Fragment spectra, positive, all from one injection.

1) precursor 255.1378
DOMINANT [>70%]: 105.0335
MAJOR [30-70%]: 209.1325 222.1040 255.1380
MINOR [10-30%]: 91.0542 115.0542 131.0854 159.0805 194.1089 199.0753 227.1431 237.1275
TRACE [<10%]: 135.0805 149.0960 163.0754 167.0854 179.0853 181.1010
Ion formula C17H19O2+; adduct and structure open. Retention time: 595 s.
Annotated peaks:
- m/z 255.1380 C17H19O2+ precursor
- m/z 237.1275 C17H17O+ (loss of H2O)
- m/z 227.1431 C16H19O+ (loss of CO)
- m/z 222.1040 C16H14O+•
- m/z 209.1325 C16H17+ (loss of CH2O2)
- m/z 199.0753 C13H11O2+ (loss of C4H8)
- m/z 194.1089 C15H14+•
- m/z 181.1010 C14H13+ (loss of C3H6O2)
- m/z 179.0853 C14H11+ (loss of C3H8O2)
- m/z 167.0854 C13H11+ (loss of C4H8O2)
- m/z 163.0754 C10H11O2+ (loss of C7H8)
- m/z 159.0805 C11H11O+ (loss of C6H8O)
- m/z 149.0960 C10H13O+ (loss of C7H6O)
- m/z 135.0805 C9H11O+ (loss of C8H8O)
- m/z 131.0854 C10H11+ (loss of C7H8O2)
- m/z 115.0542 C9H7+ (loss of C8H12O2)
- m/z 105.0335 C7H5O+ (loss of C10H14O)
- m/z 91.0542 C7H7+ (loss of C10H12O2)

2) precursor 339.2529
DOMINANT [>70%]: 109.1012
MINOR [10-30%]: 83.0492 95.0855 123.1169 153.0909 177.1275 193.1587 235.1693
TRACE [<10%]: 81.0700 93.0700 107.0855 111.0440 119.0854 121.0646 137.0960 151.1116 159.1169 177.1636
C20H35O4+; most likely C20H34O4 as [M+H]+. No structure assigned. Retention time: 596 s.
Annotated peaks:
- m/z 235.1693 C15H23O2+ (loss of C5H12O2)
- m/z 193.1587 C13H21O+ (loss of C7H14O3)
- m/z 177.1636 C13H21+ (loss of C7H14O4)
- m/z 177.1275 C12H17O+ (loss of C8H18O3)
- m/z 159.1169 C12H15+ (loss of C8H20O4)
- m/z 153.0909 C9H13O2+ (loss of C11H22O2)
- m/z 151.1116 C10H15O+ (loss of C10H20O3)
- m/z 137.0960 C9H13O+
- m/z 123.1169 C9H15+
- m/z 121.0646 C8H9O+
- m/z 119.0854 C9H11+
- m/z 111.0440 C6H7O2+
- m/z 109.1012 C8H13+
- m/z 107.0855 C8H11+
- m/z 95.0855 C7H11+
- m/z 93.0700 C7H9+
- m/z 83.0492 C5H7O+
- m/z 81.0700 C6H9+

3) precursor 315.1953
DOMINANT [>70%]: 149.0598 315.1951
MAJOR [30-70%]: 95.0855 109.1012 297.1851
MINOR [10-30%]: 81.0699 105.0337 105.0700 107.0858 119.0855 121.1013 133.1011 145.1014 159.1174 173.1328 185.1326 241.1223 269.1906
Ion formula C20H27O3+; adduct and structure open. Retention time: 597 s.
Annotated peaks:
- m/z 315.1951 C20H27O3+ precursor
- m/z 297.1851 C20H25O2+ (loss of H2O)
- m/z 269.1906 C19H25O+ (loss of CH2O2)
- m/z 241.1223 C16H17O2+ (loss of C4H10O)
- m/z 185.1326 C14H17+ (loss of C6H10O3)
- m/z 173.1328 C13H17+ (loss of C7H10O3)
- m/z 159.1174 C12H15+ (loss of C8H12O3)
- m/z 149.0598 C9H9O2+ (loss of C11H18O)
- m/z 145.1014 C11H13+ (loss of C9H14O3)
- m/z 133.1011 C10H13+ (loss of C10H14O3)
- m/z 121.1013 C9H13+ (loss of C11H14O3)
- m/z 119.0855 C9H11+ (loss of C11H16O3)
- m/z 109.1012 C8H13+
- m/z 107.0858 C8H11+
- m/z 105.0700 C8H9+
- m/z 105.0337 C7H5O+
- m/z 95.0855 C7H11+
- m/z 81.0699 C6H9+

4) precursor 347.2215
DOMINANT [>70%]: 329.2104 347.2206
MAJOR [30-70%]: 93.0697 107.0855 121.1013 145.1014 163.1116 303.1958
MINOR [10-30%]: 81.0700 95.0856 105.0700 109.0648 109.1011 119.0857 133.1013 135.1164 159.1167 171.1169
C21H31O4+; most likely C21H30O4 as [M+H]+. No structure assigned. Retention time: 599 s.
Annotated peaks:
- m/z 347.2206 C21H31O4+ precursor
- m/z 329.2104 C21H29O3+ (loss of H2O)
- m/z 303.1958 C19H27O3+ (loss of C2H4O)
- m/z 171.1169 C13H15+ (loss of C8H16O4)
- m/z 163.1116 C11H15O+ (loss of C10H16O3)
- m/z 159.1167 C12H15+ (loss of C9H16O4)
- m/z 145.1014 C11H13+
- m/z 135.1164 C10H15+
- m/z 133.1013 C10H13+
- m/z 121.1013 C9H13+
- m/z 119.0857 C9H11+
- m/z 109.1011 C8H13+
- m/z 109.0648 C7H9O+
- m/z 107.0855 C8H11+
- m/z 105.0700 C8H9+
- m/z 95.0856 C7H11+
- m/z 93.0697 C7H9+
- m/z 81.0700 C6H9+

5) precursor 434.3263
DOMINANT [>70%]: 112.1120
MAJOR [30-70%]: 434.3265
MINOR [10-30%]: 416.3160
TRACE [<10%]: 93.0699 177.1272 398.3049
Ion formula C26H44NO4+; adduct and structure open. Likely class: Steroids and steroid derivatives. Retention time: 602 s.
Annotated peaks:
- m/z 434.3265 C26H44NO4+ precursor
- m/z 416.3160 C26H42NO3+ (loss of H2O)
- m/z 112.1120 C7H14N+

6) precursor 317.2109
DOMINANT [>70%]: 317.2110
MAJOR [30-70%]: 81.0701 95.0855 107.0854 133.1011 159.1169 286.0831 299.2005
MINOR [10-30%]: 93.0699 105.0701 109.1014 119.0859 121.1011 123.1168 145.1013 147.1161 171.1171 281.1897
Ion formula C20H29O3+; adduct and structure open. Retention time: 603 s.
Annotated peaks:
- m/z 317.2110 C20H29O3+ precursor
- m/z 299.2005 C20H27O2+ (loss of H2O)
- m/z 281.1897 C20H25O+ (loss of 2 H2O)
- m/z 171.1171 C13H15+ (loss of C7H14O3)
- m/z 159.1169 C12H15+ (loss of C8H14O3)
- m/z 147.1161 C11H15+ (loss of C9H14O3)
- m/z 145.1013 C11H13+ (loss of C9H16O3)
- m/z 133.1011 C10H13+ (loss of C10H16O3)
- m/z 123.1168 C9H15+ (loss of C11H14O3)
- m/z 121.1011 C9H13+ (loss of C11H16O3)
- m/z 119.0859 C9H11+ (loss of C11H18O3)
- m/z 109.1014 C8H13+
- m/z 107.0854 C8H11+
- m/z 105.0701 C8H9+
- m/z 95.0855 C7H11+
- m/z 93.0699 C7H9+
- m/z 81.0701 C6H9+

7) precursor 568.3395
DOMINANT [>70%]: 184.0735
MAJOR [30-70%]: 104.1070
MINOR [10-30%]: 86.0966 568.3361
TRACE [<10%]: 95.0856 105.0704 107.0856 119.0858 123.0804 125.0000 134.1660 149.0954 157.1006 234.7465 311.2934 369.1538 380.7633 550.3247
[M+H]+ of LPC 22:6, C30H50NO7P (rule-based lipid annotation). Retention time: 606 s.
Annotated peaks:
- m/z 568.3361 C30H51NO7P+ precursor
- m/z 184.0735 C5H15NO4P+
- m/z 125.0000 C2H6O4P+
- m/z 107.0856 C8H11+
- m/z 104.1070 C5H14NO+
- m/z 86.0966 C5H12N+

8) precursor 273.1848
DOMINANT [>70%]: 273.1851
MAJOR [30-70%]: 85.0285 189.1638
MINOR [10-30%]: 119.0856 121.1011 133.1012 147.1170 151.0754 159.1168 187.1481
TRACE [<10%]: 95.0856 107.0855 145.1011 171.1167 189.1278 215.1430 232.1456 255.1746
Ion formula C18H25O2+; adduct and structure open. Retention time: 608 s.
Annotated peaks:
- m/z 273.1851 C18H25O2+ precursor
- m/z 255.1746 C18H23O+ (loss of H2O)
- m/z 232.1456 C15H20O2+•
- m/z 215.1430 C15H19O+ (loss of C3H6O)
- m/z 189.1638 C14H21+ (loss of C4H4O2)
- m/z 189.1278 C13H17O+ (loss of C5H8O)
- m/z 187.1481 C14H19+ (loss of C4H6O2)
- m/z 171.1167 C13H15+ (loss of C5H10O2)
- m/z 159.1168 C12H15+ (loss of C6H10O2)
- m/z 151.0754 C9H11O2+ (loss of C9H14)
- m/z 147.1170 C11H15+ (loss of C7H10O2)
- m/z 145.1011 C11H13+ (loss of C7H12O2)
- m/z 133.1012 C10H13+ (loss of C8H12O2)
- m/z 121.1011 C9H13+ (loss of C9H12O2)
- m/z 119.0856 C9H11+ (loss of C9H14O2)
- m/z 107.0855 C8H11+ (loss of C10H14O2)
- m/z 95.0856 C7H11+ (loss of C11H14O2)
- m/z 85.0285 C4H5O2+ (loss of C14H20)

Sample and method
Source given for the study: environmental samples
Instrument: Q Exactive
Sample: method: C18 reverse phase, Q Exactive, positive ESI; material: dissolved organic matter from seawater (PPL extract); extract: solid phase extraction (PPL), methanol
Title: Lab ETNP 2017 and 2018
